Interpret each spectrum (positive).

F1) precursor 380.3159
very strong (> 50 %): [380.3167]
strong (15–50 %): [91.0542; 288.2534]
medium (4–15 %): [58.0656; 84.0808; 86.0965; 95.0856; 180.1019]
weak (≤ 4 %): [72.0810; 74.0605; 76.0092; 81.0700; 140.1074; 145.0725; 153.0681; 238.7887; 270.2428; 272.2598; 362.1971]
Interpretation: The ion is C23H42NO3+. RT 3.3 min.
Assigned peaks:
- 58.0656 C3H8N+
- 72.0810 C4H10N+
- 74.0605 C3H8NO+
- 81.0700 C6H9+
- 84.0808 C5H10N+
- 86.0965 C5H12N+
- 91.0542 C7H7+
- 95.0856 C7H11+
- 140.1074 C8H14NO+
- 180.1019 C10H14NO2+
- 270.2428 C16H32NO2+ (loss of C7H10O)
- 272.2598 C16H34NO2+ (loss of C7H8O)
- 288.2534 C16H34NO3+ (loss of C7H8)
- 380.3167 precursor

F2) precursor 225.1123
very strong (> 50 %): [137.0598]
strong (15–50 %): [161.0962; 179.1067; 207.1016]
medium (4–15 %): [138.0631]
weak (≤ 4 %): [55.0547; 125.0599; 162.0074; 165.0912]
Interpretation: C12H17O4+; most likely C12H16O4 as [M+H]+. No structure assigned. RT 3.3 min.
Assigned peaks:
- 137.0598 C8H9O2+ (loss of C4H8O2)
- 161.0962 C11H13O+ (loss of CH2O2 + H2O)
- 179.1067 C11H15O2+ (loss of CH2O2)
- 207.1016 C12H15O3+ (loss of H2O)

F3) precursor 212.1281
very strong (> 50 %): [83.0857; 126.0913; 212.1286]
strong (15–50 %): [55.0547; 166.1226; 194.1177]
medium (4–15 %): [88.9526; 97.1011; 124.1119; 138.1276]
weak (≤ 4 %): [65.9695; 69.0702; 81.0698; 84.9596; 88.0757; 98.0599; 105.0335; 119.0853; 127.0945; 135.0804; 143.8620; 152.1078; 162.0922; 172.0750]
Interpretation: The ion is C11H18NO3+. RT 3.3 min.
Assigned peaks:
- 55.0547 C4H7+ (loss of C7H11NO3)
- 83.0857 C6H11+ (loss of C5H7NO3)
- 97.1011 C7H13+ (loss of C4H5NO3)
- 124.1119 C8H14N+ (loss of C3H4O3)
- 126.0913 C7H12NO+ (loss of C4H6O2)
- 138.1276 C9H16N+ (loss of C2H2O3)
- 166.1226 C10H16NO+ (loss of CH2O2)
- 194.1177 C11H16NO2+ (loss of H2O)
- 212.1286 precursor

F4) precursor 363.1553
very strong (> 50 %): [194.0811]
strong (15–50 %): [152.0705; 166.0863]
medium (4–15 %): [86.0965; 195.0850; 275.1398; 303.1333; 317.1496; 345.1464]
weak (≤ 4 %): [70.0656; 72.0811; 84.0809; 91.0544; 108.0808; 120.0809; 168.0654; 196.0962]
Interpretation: Ion formula probably C18H23N2O6+. RT 2.9 min.
Assigned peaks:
- 86.0965 C5H12N+
- 152.0705 C8H10NO2+
- 166.0863 C9H12NO2+ (loss of C9H11NO4)
- 194.0811 C10H12NO3+ (loss of C8H11NO3)
- 275.1398 C15H19N2O3+ (loss of C3H4O3)
- 303.1333 C16H19N2O4+ (loss of C2H4O2)
- 317.1496 C17H21N2O4+ (loss of CH2O2)

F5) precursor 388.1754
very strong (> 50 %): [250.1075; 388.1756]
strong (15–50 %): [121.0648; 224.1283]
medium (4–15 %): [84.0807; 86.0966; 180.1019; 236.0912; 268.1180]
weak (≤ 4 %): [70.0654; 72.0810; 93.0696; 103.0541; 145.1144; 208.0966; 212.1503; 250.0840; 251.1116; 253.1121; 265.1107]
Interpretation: The ion is C21H26NO6+. RT 3.0 min.
Assigned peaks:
- 70.0654 C4H8N+
- 84.0807 C5H10N+
- 86.0966 C5H12N+
- 121.0648 C8H9O+
- 180.1019 C10H14NO2+
- 208.0966 C11H14NO3+ (loss of C10H12O3)
- 224.1283 C12H18NO3+ (loss of C9H8O3)
- 236.0912 C12H14NO4+ (loss of C9H12O2)
- 250.1075 C13H16NO4+ (loss of C8H10O2)
- 268.1180 C13H18NO5+ (loss of C8H8O)
- 388.1756 precursor

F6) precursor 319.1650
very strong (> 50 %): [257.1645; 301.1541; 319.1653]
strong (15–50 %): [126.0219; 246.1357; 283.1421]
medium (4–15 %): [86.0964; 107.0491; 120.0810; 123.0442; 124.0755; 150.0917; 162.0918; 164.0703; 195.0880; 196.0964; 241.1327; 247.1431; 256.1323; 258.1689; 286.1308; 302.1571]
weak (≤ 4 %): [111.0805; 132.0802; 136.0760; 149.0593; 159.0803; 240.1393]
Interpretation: Ion formula probably C17H23N2O4+. RT 3.1 min.
Assigned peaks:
- 86.0964 C5H12N+
- 107.0491 C7H7O+
- 120.0810 C8H10N+ (loss of C9H13NO4)
- 123.0442 C7H7O2+ (loss of C10H16N2O2)
- 124.0755 C7H10NO+ (loss of C10H13NO3)
- 150.0917 C9H12NO+ (loss of C8H11NO3)
- 162.0918 C10H12NO+ (loss of C7H11NO3)
- 164.0703 C9H10NO2+ (loss of C8H13NO2)
- 196.0964 C10H14NO3+ (loss of C7H9NO)
- 241.1327 C15H17N2O+ (loss of C2H6O3)
- 246.1357 C14H18N2O2+•
- 247.1431 C14H19N2O2+ (loss of C3H4O2)
- 256.1323 C16H18NO2+ (loss of CH5NO2)
- 257.1645 C16H21N2O+ (loss of CH2O3)
- 301.1541 C17H21N2O3+ (loss of H2O)
- 319.1653 precursor
Ranked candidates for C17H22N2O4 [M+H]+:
- CCc1c(Cc2[nH]c(C(=O)O)c(C)c2CC)[nH]c(C(=O)O)c1C, p=15%
- Cc1[nH]c(C(=O)O)c(C)c1CCCc1c(C)[nH]c(C(=O)O)c1C, p=4%
- other, p=81%

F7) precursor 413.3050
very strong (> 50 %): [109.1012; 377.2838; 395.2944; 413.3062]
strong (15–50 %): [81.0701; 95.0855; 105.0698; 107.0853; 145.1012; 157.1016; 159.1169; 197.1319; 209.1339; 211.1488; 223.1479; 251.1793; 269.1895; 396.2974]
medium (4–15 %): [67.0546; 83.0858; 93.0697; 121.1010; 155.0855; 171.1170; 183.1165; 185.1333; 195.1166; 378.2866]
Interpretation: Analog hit: 5beta-Bufol | CC(CCCC(C)(O)CO)C1CCC2C3C(O)CC4CC(O)CCC4(C)C3CC(O)C12C | [M+H-2H2O]+ | delta -4.0313 | -H4. (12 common, 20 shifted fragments) That gives C27H41O3+. The link is tentative. RT 3.4 min.
Assigned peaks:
- 95.0855 C7H11+
- 105.0698 C8H9+
- 107.0853 C8H11+
- 109.1012 C8H13+
- 121.1010 C9H13+
- 145.1012 C11H13+
- 155.0855 C12H11+
- 157.1016 C12H13+
- 159.1169 C12H15+
- 171.1170 C13H15+
- 183.1165 C14H15+
- 185.1333 C14H17+
- 195.1166 C15H15+
- 197.1319 C15H17+
- 211.1488 C16H19+
- 223.1479 C17H19+ (loss of C10H22O3)
- 251.1793 C19H23+ (loss of C8H18O3)
- 269.1895 C19H25O+ (loss of C8H16O2)
- 377.2838 C27H37O+ (loss of 2 H2O)
- 395.2944 C27H39O2+ (loss of H2O)
- 413.3062 precursor

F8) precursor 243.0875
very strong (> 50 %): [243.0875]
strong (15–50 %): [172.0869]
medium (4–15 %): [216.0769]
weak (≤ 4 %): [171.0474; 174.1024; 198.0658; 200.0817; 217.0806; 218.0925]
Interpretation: [M+H]+ of C12H10N4O2: lumichrome, Cc1cc2nc3[nH]c(=O)[nH]c(=O)c3nc2cc1C. Class: Pteridines and derivatives. RT 3.2 min.
Assigned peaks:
- 172.0869 C10H10N3+ (loss of C2HNO2)
- 198.0658 C11H8N3O+ (loss of CH3NO)
- 200.0817 C11H10N3O+ (loss of HNCO)
- 216.0769 C11H10N3O2+ (loss of HCN)
- 243.0875 precursor
Ranked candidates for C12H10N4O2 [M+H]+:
- lumichrome, Cc1cc2nc3[nH]c(=O)[nH]c(=O)c3nc2cc1C, p=95%
- other, p=5%

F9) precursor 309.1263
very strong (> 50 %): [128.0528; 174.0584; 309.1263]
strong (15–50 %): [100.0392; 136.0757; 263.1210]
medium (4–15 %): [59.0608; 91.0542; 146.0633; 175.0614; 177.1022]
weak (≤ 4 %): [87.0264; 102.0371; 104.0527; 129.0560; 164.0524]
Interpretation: The ion is C15H21N2O3S+. Class: Carboxylic acids and derivatives. RT 2.9 min.
Assigned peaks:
- 59.0608 C2H7N2+
- 91.0542 C7H7+
- 100.0392 C4H6NO2+
- 128.0528 C6H10NS+ (loss of C9H11NO3)
- 136.0757 C8H10NO+ (loss of C7H11NO2S)
- 146.0633 C6H12NOS+ (loss of C9H9NO2)
- 174.0584 C7H12NO2S+ (loss of C8H9NO)
- 177.1022 C10H13N2O+ (loss of C5H8O2S)
- 263.1210 C14H19N2OS+ (loss of CH2O2)
- 309.1263 precursor

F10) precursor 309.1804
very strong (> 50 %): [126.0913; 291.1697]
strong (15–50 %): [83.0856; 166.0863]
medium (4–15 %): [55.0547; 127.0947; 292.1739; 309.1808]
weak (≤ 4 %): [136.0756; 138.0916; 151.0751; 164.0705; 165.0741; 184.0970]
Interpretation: Ion formula probably C16H25N2O4+. This ion alone may not settle the call. RT 3.1 min.
Assigned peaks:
- 55.0547 C4H7+
- 83.0856 C6H11+
- 126.0913 C7H12NO+ (loss of C9H13NO3)
- 166.0863 C9H12NO2+ (loss of C7H13NO2)
- 291.1697 C16H23N2O3+ (loss of H2O)
- 309.1808 precursor

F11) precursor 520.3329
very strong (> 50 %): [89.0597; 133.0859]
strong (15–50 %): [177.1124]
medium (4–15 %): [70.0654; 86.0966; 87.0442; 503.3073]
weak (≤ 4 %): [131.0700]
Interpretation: The ion is C22H50NO12+. Class: Organooxygen compounds. RT 2.9 min.
Assigned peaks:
- 87.0442 C4H7O2+
- 89.0597 C4H9O2+
- 133.0859 C6H13O3+
- 177.1124 C8H17O4+
- 503.3073 C22H47O12+ (loss of NH3)

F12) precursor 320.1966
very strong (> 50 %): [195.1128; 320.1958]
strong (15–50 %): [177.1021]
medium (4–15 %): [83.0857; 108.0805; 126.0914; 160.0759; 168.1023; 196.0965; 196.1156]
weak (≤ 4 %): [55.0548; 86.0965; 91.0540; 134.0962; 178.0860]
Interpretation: Ion formula probably C17H26N3O3+. This ion alone may not settle the call. RT 3.0 min.
Assigned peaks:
- 83.0857 C6H11+
- 108.0805 C7H10N+
- 126.0914 C7H12NO+ (loss of C10H14N2O2)
- 160.0759 C10H10NO+ (loss of C7H16N2O2)
- 168.1023 C9H14NO2+ (loss of C8H12N2O)
- 177.1021 C10H13N2O+ (loss of C7H13NO2)
- 195.1128 C10H15N2O2+ (loss of C7H11NO)
- 196.0965 C10H14NO3+ (loss of C7H12N2)
- 320.1958 precursor

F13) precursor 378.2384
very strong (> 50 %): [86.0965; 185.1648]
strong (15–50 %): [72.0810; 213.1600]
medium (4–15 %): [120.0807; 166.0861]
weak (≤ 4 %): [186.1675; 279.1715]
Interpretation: C20H32N3O4+; most likely C20H31N3O4 as [M+H]+. No structure assigned. Class: Polypeptides. RT 3.0 min.
Assigned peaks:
- 72.0810 C4H10N+
- 86.0965 C5H12N+
- 120.0807 C8H10N+
- 166.0861 C9H12NO2+
- 185.1648 C10H21N2O+ (loss of C10H11NO3)
- 213.1600 C11H21N2O2+ (loss of C9H11NO2)
Ranked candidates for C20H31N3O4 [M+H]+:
- Ile-Val-Phe, CCC(C)C(N)C(=O)NC(C(=O)NC(Cc1ccccc1)C(=O)O)C(C)C, p=44%
- Leu-Val-Phe, CC(C)CC(N)C(=O)NC(C(=O)NC(Cc1ccccc1)C(=O)O)C(C)C, p=4%
- Val-Ile-Phe, CCC(C)C(NC(=O)C(N)C(C)C)C(=O)NC(Cc1ccccc1)C(=O)O, p=3%
- other, p=49%

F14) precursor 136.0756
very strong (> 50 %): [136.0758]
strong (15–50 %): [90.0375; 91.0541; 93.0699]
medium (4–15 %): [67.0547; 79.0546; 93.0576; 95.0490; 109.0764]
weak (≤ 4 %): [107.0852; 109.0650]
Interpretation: The ion is C8H10NO+. RT 3.4 min.
Assigned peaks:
- 67.0547 C5H7+ (loss of C3H3NO)
- 79.0546 C6H7+ (loss of C2H3NO)
- 91.0541 C7H7+ (loss of CH3NO)
- 93.0699 C7H9+ (loss of HNCO)
- 95.0490 C6H7O+ (loss of C2H3N)
- 109.0650 C7H9O+ (loss of HCN)
- 136.0758 precursor

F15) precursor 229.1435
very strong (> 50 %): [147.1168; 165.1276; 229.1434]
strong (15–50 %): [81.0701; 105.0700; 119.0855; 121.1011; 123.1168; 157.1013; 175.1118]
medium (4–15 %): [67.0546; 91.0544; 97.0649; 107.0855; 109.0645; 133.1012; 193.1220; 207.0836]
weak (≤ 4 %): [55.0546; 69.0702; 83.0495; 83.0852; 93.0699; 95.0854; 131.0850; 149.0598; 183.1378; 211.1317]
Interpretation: Tentative: FA 12:2;O2 (C12H20O4, [M+H]+). (fatty acid). RT 3.3 min.
Assigned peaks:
- 55.0546 C4H7+ (loss of C8H14O4)
- 67.0546 C5H7+ (loss of C7H14O4)
- 69.0702 C5H9+ (loss of C7H12O4)
- 81.0701 C6H9+ (loss of C6H12O4)
- 83.0495 C5H7O+ (loss of C7H14O3)
- 83.0852 C6H11+ (loss of C6H10O4)
- 91.0544 C7H7+ (loss of C5H14O4)
- 93.0699 C7H9+ (loss of C5H12O4)
- 95.0854 C7H11+ (loss of C5H10O4)
- 97.0649 C6H9O+ (loss of C6H12O3)
- 105.0700 C8H9+ (loss of C4H12O4)
- 107.0855 C8H11+ (loss of C4H10O4)
- 109.0645 C7H9O+ (loss of C5H12O3)
- 119.0855 C9H11+ (loss of C3H10O4)
- 121.1011 C9H13+ (loss of C3H8O4)
- 123.1168 C9H15+ (loss of C3H6O4)
- 133.1012 C10H13+ (loss of C2H8O4)
- 147.1168 C11H15+ (loss of CH6O4)
- 157.1013 C12H13+ (loss of H8O4)
- 165.1276 C11H17O+ (loss of CH2O2 + H2O)
- 175.1118 C12H15O+ (loss of 3 H2O)
- 183.1378 C11H19O2+ (loss of CH2O2)
- 193.1220 C12H17O2+ (loss of 2 H2O)
- 229.1434 precursor

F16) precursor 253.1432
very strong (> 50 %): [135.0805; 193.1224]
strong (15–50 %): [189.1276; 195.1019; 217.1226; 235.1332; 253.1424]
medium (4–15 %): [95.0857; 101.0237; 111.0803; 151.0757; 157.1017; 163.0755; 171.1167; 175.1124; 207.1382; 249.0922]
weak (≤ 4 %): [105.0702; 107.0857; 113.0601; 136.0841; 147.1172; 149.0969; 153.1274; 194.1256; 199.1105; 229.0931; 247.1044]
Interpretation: C14H21O4+; most likely C14H20O4 as [M+H]+. No structure assigned. RT 3.2 min.
Assigned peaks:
- 95.0857 C7H11+ (loss of C7H10O4)
- 101.0237 C4H5O3+ (loss of C10H16O)
- 111.0803 C7H11O+ (loss of C7H10O3)
- 135.0805 C9H11O+ (loss of C5H10O3)
- 151.0757 C9H11O2+ (loss of C5H10O2)
- 157.1017 C12H13+ (loss of C2H8O4)
- 163.0755 C10H11O2+ (loss of C4H10O2)
- 171.1167 C13H15+ (loss of CH6O4)
- 175.1124 C12H15O+ (loss of C2H6O3)
- 189.1276 C13H17O+ (loss of CH2O2 + H2O)
- 193.1224 C12H17O2+ (loss of C2H4O2)
- 195.1019 C11H15O3+ (loss of C3H6O)
- 207.1382 C13H19O2+ (loss of CH2O2)
- 217.1226 C14H17O2+ (loss of 2 H2O)
- 235.1332 C14H19O3+ (loss of H2O)
- 253.1424 precursor
Ranked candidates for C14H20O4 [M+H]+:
- CC1CCC2CC(=O)OC3OC4(C)CCC1C23O4, p=14%
- other, p=86%

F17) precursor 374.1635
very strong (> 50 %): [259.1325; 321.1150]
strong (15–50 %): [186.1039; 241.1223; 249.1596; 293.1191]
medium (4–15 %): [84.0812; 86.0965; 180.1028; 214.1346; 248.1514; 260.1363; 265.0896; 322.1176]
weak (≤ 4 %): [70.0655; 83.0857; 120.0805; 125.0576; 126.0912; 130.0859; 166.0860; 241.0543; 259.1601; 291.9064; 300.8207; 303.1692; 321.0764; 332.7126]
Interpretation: C17H28NO6S+; most likely C17H24O6S as [M+NH4]+. No structure assigned. RT 3.2 min.
Assigned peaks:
- 180.1028 C10H14NO2+ (loss of C7H14O4S)
- 186.1039 C13H14O+•
- 241.1223 C16H17O2+ (loss of CH11NO4S)
- 259.1325 C16H19O3+ (loss of CH9NO3S)
- 265.0896 C14H17O3S+ (loss of C3H11NO3)
- 321.1150 C17H21O4S+ (loss of 2 H2O + NH3)

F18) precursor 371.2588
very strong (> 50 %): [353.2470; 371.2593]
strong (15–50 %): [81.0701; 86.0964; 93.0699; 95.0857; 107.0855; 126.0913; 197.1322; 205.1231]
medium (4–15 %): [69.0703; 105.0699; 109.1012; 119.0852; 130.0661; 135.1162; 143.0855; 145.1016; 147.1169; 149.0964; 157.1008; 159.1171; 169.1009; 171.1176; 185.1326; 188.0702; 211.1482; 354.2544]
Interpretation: Precursor ion composition C24H35O3+; no structure assigned. RT 3.4 min.
Assigned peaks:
- 69.0703 C5H9+
- 81.0701 C6H9+
- 93.0699 C7H9+
- 95.0857 C7H11+
- 105.0699 C8H9+
- 107.0855 C8H11+
- 109.1012 C8H13+
- 119.0852 C9H11+
- 135.1162 C10H15+
- 143.0855 C11H11+
- 145.1016 C11H13+
- 147.1169 C11H15+
- 149.0964 C10H13O+
- 157.1008 C12H13+
- 159.1171 C12H15+
- 169.1009 C13H13+
- 171.1176 C13H15+
- 185.1326 C14H17+ (loss of C10H18O3)
- 197.1322 C15H17+ (loss of C9H18O3)
- 205.1231 C13H17O2+ (loss of C11H18O)
- 211.1482 C16H19+ (loss of C8H16O3)
- 353.2470 C24H33O2+ (loss of H2O)
- 371.2593 precursor

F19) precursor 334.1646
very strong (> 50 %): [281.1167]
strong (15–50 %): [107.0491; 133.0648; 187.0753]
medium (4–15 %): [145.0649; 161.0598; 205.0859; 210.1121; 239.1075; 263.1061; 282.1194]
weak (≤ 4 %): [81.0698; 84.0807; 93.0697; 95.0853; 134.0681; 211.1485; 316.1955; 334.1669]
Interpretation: C18H24NO5+; most likely C18H20O5 as [M+NH4]+. No structure assigned. RT 3.3 min.
Assigned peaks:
- 107.0491 C7H7O+
- 133.0648 C9H9O+
- 145.0649 C10H9O+ (loss of C8H15NO4)
- 161.0598 C10H9O2+ (loss of C8H15NO3)
- 187.0753 C12H11O2+ (loss of C6H13NO3)
- 205.0859 C12H13O3+ (loss of C6H11NO2)
- 210.1121 C11H16NO3+ (loss of C7H8O2)
- 239.1075 C16H15O2+ (loss of C2H9NO3)
- 263.1061 C18H15O2+ (loss of H9NO3)
- 281.1167 C18H17O3+ (loss of 2 H2O + NH3)
- 334.1669 precursor

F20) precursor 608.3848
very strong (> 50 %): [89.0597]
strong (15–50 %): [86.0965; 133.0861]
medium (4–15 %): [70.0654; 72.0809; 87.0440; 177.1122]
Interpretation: The ion is C26H58NO14+. Class: Organooxygen compounds. RT 3.1 min.
Assigned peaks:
- 87.0440 C4H7O2+
- 89.0597 C4H9O2+
- 133.0861 C6H13O3+
- 177.1122 C8H17O4+

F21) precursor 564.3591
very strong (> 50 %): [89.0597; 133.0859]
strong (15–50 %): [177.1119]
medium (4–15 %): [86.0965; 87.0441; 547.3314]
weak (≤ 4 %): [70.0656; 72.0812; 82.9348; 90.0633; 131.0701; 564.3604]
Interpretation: The ion is C24H54NO13+. Class: Organooxygen compounds. RT 3.0 min.
Assigned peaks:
- 87.0441 C4H7O2+
- 89.0597 C4H9O2+
- 133.0859 C6H13O3+
- 177.1119 C8H17O4+
- 547.3314 C24H51O13+ (loss of NH3)
- 564.3604 precursor

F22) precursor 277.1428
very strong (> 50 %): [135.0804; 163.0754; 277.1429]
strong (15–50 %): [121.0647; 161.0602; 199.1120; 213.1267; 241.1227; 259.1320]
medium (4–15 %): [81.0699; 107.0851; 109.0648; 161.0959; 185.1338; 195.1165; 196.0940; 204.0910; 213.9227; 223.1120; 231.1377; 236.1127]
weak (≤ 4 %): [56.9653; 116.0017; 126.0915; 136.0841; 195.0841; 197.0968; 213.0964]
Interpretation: The ion is C16H21O4+. RT 3.2 min.
Assigned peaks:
- 81.0699 C6H9+ (loss of C10H12O4)
- 107.0851 C8H11+ (loss of C8H10O4)
- 109.0648 C7H9O+ (loss of C9H12O3)
- 121.0647 C8H9O+ (loss of C8H12O3)
- 135.0804 C9H11O+ (loss of C7H10O3)
- 161.0602 C10H9O2+ (loss of C6H12O2)
- 161.0959 C11H13O+ (loss of C5H8O3)
- 163.0754 C10H11O2+ (loss of C6H10O2)
- 195.1165 C15H15+ (loss of CH6O4)
- 199.1120 C14H15O+ (loss of C2H6O3)
- 213.1267 C15H17O+ (loss of CH2O2 + H2O)
- 223.1120 C16H15O+ (loss of 3 H2O)
- 231.1377 C15H19O2+ (loss of CH2O2)
- 241.1227 C16H17O2+ (loss of 2 H2O)
- 259.1320 C16H19O3+ (loss of H2O)
- 277.1429 precursor

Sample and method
Organism: Rattus norvegicus
Mass spectrometer: maXis
Preparation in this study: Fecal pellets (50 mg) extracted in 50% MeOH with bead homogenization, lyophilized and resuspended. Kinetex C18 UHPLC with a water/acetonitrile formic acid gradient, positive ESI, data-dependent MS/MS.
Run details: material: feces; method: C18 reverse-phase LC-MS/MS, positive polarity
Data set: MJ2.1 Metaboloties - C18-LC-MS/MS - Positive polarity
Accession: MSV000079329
